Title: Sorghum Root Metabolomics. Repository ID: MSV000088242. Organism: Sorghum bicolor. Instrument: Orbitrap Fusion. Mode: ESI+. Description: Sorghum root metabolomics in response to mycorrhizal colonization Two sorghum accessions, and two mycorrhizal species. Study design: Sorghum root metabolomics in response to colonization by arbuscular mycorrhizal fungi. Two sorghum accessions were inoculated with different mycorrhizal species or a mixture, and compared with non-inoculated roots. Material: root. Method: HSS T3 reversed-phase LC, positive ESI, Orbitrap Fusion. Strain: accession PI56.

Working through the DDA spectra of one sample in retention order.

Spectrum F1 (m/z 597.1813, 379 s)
121.0279 100 C7H5O2+ / 153.8611 4 / 213.1524 4 / 273.0753 10 C15H13O5+ / 301.7198 4 /
327.1292 4
Which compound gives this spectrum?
Ion formula C27H33O15+; adduct and structure open.

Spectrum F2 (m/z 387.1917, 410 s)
107.0486 23 C7H7O+ / 113.0578 4 / 119.0494 8 C8H7O+ / 121.0642 31 C8H9O+ / 136.0753 20 C8H10NO+ /
147.0435 18 C9H7O2+ / 148.0751 11 C9H10NO+ / 162.0545 100 C9H8NO2+ / 165.0356 3 / 165.0543 5 C9H9O3+ /
176.0707 8 C10H10NO2+ / 180.0658 4 C9H10NO3+ / 208.0597 33 C10H10NO4+ / 222.0756 24 C11H12NO4+ / 237.0904 14 C16H13O2+ /
254.1172 12 C16H16NO2+ / 286.1073 15 C16H16NO4+ / 300.1229 13 C17H18NO4+
Identity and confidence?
Ion C21H27N2O5+, likely [M]+ of C21H27N2O5; structure open. Class: Carboxylic acids and derivatives.
Possible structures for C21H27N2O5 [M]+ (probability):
  C[N+](C)(C)C(Cc1ccc(O)cc1)C(=O)NC(Cc1ccc(O)cc1)C(=O)O (in silico), p=22%
  none of these, p=78%

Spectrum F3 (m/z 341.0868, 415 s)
134.8570 3 / 137.0591 13 C8H9O2+ / 175.0743 4 / 179.0335 100 C9H7O4+ / 187.0753 4 C12H11O2+ /
251.1041 7 / 263.1061 3 / 296.1041 5
What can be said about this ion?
Ion C15H17O9+, likely [M+H]+ of C15H16O9; structure open.
Possible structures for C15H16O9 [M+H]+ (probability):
  Esculin, O=c1ccc2cc(OC3OC(CO)C(O)C(O)C3O)c(O)cc2o1, p=30%
  Daphnin, O=c1ccc2ccc(OC3OC(CO)C(O)C(O)C3O)c(O)c2o1, p=5%
  Cichoriin, O=c1ccc2cc(O)c(OC3OC(CO)C(O)C(O)C3O)cc2o1, p=3%
  none of these, p=62%

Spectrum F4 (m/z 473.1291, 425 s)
109.0555 4 / 163.1489 3 / 179.0338 100 C9H7O4+ / 230.2646 3 / 273.0934 3 /
311.1477 7 C16H23O6+
Identity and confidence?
Ion C20H25O13+, likely [M+H]+ of C20H24O13; structure open.
Possible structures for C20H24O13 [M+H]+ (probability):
  O=c1ccc2cc(OC3OC(COC4OCC(O)(CO)C4O)C(O)C(O)C3O)c(O)cc2o1, p=7%
  O=c1ccc2cc(O)c(OC3OC(COC4OCC(O)(CO)C4O)C(O)C(O)C3O)cc2o1, p=3%
  none of these, p=90%

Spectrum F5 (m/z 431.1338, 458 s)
269.0806 100 C16H13O4+ / 269.1348 5
What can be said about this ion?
Ion formula C22H23O9+; adduct and structure open.

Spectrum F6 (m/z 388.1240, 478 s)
85.0283 2 / 120.0439 100 C7H6NO+ / 134.0594 2 / 141.0180 9 C6H5O4+ / 194.0809 11 C10H12NO3+ /
198.0544 7 C12H8NO2+ / 267.0644 2
What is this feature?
Ion formula C16H22NO10+; adduct and structure open.

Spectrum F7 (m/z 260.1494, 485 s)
96.0807 4 C6H10N+ / 109.8725 3 / 114.0908 100 C6H12NO+ / 214.1431 22 C11H20NO3+
Annotation?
Ion C12H22NO5+, likely [M+H]+ of C12H21NO5; structure open.
Possible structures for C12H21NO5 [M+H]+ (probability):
  6-(5-carboxypentylamino)-6-oxohexanoic acid, O=C(O)CCCCCNC(=O)CCCCC(=O)O, p=46%
  6-(6-aminohexanoyloxy)-6-oxohexanoic acid, NCCCCCC(=O)OC(=O)CCCCC(=O)O, p=7%
  none of these, p=47%

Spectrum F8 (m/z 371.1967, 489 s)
103.0539 12 C8H7+ / 105.0691 14 C8H9+ / 107.0487 5 C7H7O+ / 131.0488 5 C9H7O+ / 134.0600 6 C8H8NO+ /
136.0752 26 C8H10NO+ / 147.0444 6 C9H7O2+ / 162.0544 100 C9H8NO2+ / 165.0541 15 C9H9O3+ / 180.0658 5 C9H10NO3+ /
182.0802 7 C9H12NO3+ / 208.0599 23 C10H10NO4+ / 208.1302 5 / 221.0956 8 C16H13O+ / 238.1219 15 C16H16NO+ /
266.1176 10 C17H16NO2+ / 268.0664 6 / 270.1123 10 C16H16NO3+ / 284.1279 7 C17H18NO3+ / 371.1968 39 C21H27N2O4+ (precursor)
Identity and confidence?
Ion formula C21H27N2O4+; adduct and structure open.
